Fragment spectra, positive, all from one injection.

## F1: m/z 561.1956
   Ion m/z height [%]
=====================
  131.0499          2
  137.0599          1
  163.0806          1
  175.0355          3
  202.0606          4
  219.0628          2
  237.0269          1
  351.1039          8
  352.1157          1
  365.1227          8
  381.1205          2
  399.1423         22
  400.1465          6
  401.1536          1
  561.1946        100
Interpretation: Likely formula C26H34O12 ([M+Na]+, ion C26H34NaO12+). Likely class: Lignan glycosides. Retention 197 s.
Possible structures for C26H34O12 [M+Na]+ (probability): Citrusin A, COc1cc(C=CCO)ccc1OC(CO)C(O)c1ccc(OC2OC(CO)C(O)C(O)C2O)c(OC)c1 (0.45) | COc1cc(C(O)C(COC2OC(CO)C(O)C(O)C2O)Oc2ccc(C=CCO)cc2OC)ccc1O (0.04) | COc1ccc(C=CCO)cc1OC(CO)C(O)c1ccc(OC2OC(CO)C(O)C(O)C2O)c(OC)c1 (0.03) | none of these (0.48)

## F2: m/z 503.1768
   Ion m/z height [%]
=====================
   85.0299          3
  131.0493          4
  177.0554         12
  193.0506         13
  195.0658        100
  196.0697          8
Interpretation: Composition C22H31O13+; not identified further. Retention 201 s.

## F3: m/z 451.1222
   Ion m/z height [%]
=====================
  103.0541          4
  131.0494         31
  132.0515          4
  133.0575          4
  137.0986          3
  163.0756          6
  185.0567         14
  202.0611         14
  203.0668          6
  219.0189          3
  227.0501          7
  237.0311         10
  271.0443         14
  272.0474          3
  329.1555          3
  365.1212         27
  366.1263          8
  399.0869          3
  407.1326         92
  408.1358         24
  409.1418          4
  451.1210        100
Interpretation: Likely formula C19H24O11 ([M+Na]+, ion C19H24NaO11+). Retention 202 s.
Possible structures for C19H24O11 [M+Na]+ (probability): COc1cc(C=CCO)ccc1OC1OC(COC(=O)CC(=O)O)C(O)C(O)C1O (in silico) (0.19) | none of these (0.81)

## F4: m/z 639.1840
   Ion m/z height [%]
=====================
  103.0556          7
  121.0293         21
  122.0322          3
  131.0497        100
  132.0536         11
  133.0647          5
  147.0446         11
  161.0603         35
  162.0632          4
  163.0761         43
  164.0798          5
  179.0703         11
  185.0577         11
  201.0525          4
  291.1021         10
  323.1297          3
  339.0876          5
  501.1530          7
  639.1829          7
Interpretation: Likely formula C34H32O11 ([M+Na]+, ion C34H32NaO11+). Likely class: Furanoid lignans. Retention 351 s.
Possible structures for C34H32O11 [M+Na]+ (probability): COc1cc(C(O)C(COC(=O)c2ccc(O)cc2)Oc2ccc(C=CCOC(=O)c3ccc(O)cc3)cc2OC)ccc1O (in silico) (0.16) | COc1ccc(C(O)C(COC(=O)c2ccc(O)cc2)Oc2ccc(C=CCOC(=O)c3ccc(O)cc3)cc2OC)cc1O (in silico) (0.08) | none of these (0.76)

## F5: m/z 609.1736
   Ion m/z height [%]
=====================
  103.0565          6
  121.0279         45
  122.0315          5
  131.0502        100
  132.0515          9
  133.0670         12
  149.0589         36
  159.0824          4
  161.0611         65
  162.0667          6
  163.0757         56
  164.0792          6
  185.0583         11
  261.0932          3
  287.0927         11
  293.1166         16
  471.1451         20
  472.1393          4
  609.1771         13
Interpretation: Precursor ion composition C32H26FN6O4S+; no structure assigned. Retention 348 s.

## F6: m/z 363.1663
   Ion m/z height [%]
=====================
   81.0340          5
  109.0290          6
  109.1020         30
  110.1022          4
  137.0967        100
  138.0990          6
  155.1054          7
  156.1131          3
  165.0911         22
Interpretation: Composition C16H27O9+; not identified further. Retention 205 s.

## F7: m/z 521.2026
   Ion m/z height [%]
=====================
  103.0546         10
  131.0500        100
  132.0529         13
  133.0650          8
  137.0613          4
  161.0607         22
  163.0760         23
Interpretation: Composition C26H33O11+; not identified further. Retention 197 s.

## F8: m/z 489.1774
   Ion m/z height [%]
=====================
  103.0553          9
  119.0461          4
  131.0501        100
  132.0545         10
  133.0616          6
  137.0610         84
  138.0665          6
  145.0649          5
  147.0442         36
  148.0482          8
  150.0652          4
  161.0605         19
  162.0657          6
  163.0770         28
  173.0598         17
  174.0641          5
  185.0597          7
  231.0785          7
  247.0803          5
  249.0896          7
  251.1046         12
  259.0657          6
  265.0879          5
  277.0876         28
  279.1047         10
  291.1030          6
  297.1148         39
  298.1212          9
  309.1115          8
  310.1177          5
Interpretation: Composition C25H29O10+; not identified further. Retention 195 s.

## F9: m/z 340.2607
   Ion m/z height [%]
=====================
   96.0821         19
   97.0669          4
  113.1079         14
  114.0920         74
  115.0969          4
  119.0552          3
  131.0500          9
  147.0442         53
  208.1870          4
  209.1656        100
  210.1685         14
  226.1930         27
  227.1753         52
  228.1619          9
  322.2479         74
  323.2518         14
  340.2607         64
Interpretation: Composition C18H34N3O3+; not identified further. Likely class: Lactams. Retention 192 s.

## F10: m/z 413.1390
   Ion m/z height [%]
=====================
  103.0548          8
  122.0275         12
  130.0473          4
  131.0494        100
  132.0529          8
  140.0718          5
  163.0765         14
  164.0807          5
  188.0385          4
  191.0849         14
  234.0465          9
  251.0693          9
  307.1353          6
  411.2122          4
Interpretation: [M+H]+ of C18H24N2O7S; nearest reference COc1cc(C=CCNC(CCC(=O)NC(CS)C(=O)O)C(=O)O)ccc1O, or a close isomer. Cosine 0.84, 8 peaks. Retention 216 s.

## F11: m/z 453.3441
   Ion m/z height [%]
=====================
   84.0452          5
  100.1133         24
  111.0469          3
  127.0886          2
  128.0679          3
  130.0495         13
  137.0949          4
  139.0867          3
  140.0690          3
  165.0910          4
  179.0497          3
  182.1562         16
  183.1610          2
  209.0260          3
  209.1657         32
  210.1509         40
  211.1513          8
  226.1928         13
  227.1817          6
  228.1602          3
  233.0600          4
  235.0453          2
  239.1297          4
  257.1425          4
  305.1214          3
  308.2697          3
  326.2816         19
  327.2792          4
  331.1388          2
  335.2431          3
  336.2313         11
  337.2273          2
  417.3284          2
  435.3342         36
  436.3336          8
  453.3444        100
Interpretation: Composition C24H45N4O4+; not identified further. Likely class: Lactams. Retention 232 s.

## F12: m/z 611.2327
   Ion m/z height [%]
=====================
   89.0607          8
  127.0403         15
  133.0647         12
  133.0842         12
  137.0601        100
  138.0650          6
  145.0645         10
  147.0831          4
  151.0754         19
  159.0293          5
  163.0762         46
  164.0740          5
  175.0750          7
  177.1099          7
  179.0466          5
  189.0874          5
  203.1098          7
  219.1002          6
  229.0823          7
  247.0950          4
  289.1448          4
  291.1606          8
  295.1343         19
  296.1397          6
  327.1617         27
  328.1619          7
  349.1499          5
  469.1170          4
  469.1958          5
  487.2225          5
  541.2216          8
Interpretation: Likely formula C29H38O14 ([M+H]+, ion C29H39O14+). Retention 235 s.
Possible structures for C29H38O14 [M+H]+ (probability): COc1cc(CC(CO)C(COC2OC(COC(=O)CC(=O)O)C(O)C(O)C2O)Cc2ccc(O)c(OC)c2)ccc1O (in silico) (0.18) | none of these (0.82)

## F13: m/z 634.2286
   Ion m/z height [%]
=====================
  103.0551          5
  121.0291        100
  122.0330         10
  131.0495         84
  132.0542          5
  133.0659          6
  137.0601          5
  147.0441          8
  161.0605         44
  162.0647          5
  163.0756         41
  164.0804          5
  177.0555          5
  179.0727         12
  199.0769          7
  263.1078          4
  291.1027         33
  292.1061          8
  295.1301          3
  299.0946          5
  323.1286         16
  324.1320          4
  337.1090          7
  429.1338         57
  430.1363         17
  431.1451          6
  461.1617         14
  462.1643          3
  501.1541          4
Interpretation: Likely formula C34H32O11 ([M+NH4]+, ion C34H36NO11+). Likely class: Furanoid lignans. Retention 351 s.
Possible structures for C34H32O11 [M+NH4]+ (probability): COc1cc(C(O)C(COC(=O)c2ccc(O)cc2)Oc2ccc(C=CCOC(=O)c3ccc(O)cc3)cc2OC)ccc1O (in silico) (0.12) | COc1ccc(C(O)C(COC(=O)c2ccc(O)cc2)Oc2ccc(C=CCOC(=O)c3ccc(O)cc3)cc2OC)cc1O (in silico) (0.09) | none of these (0.79)

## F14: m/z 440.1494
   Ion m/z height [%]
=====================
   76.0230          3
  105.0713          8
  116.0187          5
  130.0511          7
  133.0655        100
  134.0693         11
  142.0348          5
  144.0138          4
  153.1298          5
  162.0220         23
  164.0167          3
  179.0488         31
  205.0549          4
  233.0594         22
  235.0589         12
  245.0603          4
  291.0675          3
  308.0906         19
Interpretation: Likely formula C19H25N3O7S ([M+H]+, ion C19H26N3O7S+). Likely class: Carboxylic acids and derivatives. Retention 204 s.
Possible structures for C19H25N3O7S [M+H]+ (probability): O=C(O)CNC(=O)C(CS)NC(=O)CCC(NCC=Cc1ccc(O)cc1)C(=O)O (in silico) (0.18) | NC(CCC(=O)NC(CSC(CC=O)c1ccccc1)C(=O)NCC(=O)O)C(=O)O (0.13) | NC(CCC(=O)NC(CSCC=Cc1ccc(O)cc1)C(=O)NCC(=O)O)C(=O)O (0.09) | none of these (0.60)

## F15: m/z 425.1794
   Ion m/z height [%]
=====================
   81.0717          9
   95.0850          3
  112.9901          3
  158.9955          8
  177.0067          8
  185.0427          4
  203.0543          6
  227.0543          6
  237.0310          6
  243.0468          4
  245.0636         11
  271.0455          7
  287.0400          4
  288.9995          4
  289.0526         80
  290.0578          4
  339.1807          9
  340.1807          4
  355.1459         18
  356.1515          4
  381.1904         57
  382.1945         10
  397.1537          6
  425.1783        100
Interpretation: Likely formula C19H30O9 ([M+Na]+, ion C19H30NaO9+). Retention 305 s.
Possible structures for C19H30O9 [M+Na]+ (probability): C=CC(C)(CCC=C(C)C)OC1OC(COC(=O)CC(=O)O)C(O)C(O)C1O (0.30) | CC(C)=CCCC(C)=CCOC1OC(COC(=O)CC(=O)O)C(O)C(O)C1O (0.20) | none of these (0.50)

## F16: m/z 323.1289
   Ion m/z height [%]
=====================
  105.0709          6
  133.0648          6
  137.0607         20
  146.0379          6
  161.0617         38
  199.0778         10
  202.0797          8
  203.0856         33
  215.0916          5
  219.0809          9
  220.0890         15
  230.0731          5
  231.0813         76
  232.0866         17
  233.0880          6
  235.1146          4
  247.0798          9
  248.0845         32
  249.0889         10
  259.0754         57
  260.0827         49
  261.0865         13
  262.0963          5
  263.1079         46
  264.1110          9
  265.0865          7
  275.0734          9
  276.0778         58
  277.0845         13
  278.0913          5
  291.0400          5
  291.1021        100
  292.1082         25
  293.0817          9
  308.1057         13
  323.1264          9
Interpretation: Level 3: related to the [M+H]+ ion of Terphenyllin, COc1cc(-c2ccc(O)cc2)c(OC)c(O)c1-c1ccc(O)cc1, with -O (-15.9949 Da). Ion C20H19O4+, neutral C20H18O4. The formula is firmer than the structure. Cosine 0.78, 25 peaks. Retention 381 s.

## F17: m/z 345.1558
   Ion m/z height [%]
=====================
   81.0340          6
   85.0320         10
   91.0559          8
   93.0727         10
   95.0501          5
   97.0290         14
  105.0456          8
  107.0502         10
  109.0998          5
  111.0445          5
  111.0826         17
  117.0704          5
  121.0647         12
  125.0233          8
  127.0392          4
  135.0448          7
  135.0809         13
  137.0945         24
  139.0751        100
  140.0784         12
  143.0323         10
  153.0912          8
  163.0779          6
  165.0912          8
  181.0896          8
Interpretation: Composition C16H25O8+; not identified further. Retention 206 s.

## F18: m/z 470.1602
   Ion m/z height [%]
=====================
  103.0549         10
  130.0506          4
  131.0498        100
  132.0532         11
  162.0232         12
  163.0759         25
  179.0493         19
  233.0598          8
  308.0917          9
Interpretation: Likely formula C20H27N3O8S ([M+H]+, ion C20H28N3O8S+). Likely class: Carboxylic acids and derivatives. Retention 212 s.
Possible structures for C20H27N3O8S [M+H]+ (probability): COc1cc(C=CCSCC(NC(=O)CCC(N)C(=O)O)C(=O)NCC(=O)O)ccc1O (0.23) | COc1cc(C=CCNC(CCC(=O)NC(CS)C(=O)NCC(=O)O)C(=O)O)ccc1O (in silico) (0.05) | none of these (0.72)

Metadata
Source given for the study: food metagenome
MS platform: maXis
Preparation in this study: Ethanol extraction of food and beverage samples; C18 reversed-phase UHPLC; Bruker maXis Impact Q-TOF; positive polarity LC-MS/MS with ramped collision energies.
Material: food and beverage
Extract: ethanol
Method: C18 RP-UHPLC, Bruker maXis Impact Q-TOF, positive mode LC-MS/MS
Study: Global Foodomics dataset 3500
Accession: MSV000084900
